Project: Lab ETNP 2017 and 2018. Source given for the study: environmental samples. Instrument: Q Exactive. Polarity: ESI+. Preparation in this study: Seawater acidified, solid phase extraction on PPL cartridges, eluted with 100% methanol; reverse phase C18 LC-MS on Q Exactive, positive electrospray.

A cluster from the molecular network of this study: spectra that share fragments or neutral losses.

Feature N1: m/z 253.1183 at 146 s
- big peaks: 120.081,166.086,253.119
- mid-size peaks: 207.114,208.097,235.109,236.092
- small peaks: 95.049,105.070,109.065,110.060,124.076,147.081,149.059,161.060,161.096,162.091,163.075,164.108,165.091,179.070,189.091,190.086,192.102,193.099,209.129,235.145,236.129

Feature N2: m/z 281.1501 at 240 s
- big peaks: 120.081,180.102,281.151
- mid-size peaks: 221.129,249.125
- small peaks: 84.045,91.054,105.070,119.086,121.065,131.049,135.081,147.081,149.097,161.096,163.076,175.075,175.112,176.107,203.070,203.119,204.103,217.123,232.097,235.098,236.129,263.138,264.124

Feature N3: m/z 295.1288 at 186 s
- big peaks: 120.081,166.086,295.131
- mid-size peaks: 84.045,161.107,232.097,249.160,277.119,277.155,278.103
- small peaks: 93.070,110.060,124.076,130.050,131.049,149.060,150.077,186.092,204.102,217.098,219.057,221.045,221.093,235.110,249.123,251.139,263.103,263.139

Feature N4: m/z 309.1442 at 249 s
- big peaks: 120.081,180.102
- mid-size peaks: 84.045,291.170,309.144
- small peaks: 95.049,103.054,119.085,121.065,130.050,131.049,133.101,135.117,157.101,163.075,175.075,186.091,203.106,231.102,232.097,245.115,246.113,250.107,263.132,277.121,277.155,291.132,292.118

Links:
N4 vs N3: delta m/z 14.015, +CH2
N3 vs N1: delta m/z 42.011, +C2H2O
N4 vs N2: delta m/z 27.994, +CO

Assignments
N3: Level 3: C14H18N2O5 | [M+H]+ | Glutamylphenylalanine or isomer | NC(CCC(=O)NC(Cc1ccccc1)C(=O)O)C(=O)O. Compound class: Organic acids and derivatives / Carboxylic acids and derivatives.
N4: C15H21N2O5+; most likely C15H20N2O5 as [M+H]+. No structure assigned. Class: Carboxylic acids and derivatives. Confidence 0.97.
N1: Composition C12H17N2O4+; not identified further. Class: Carboxylic acids and derivatives. Confidence 1.00.
N2: C14H21N2O4+; most likely C14H20N2O4 as [M+H]+. No structure assigned. Class: Carboxylic acids and derivatives. Confidence 0.99.
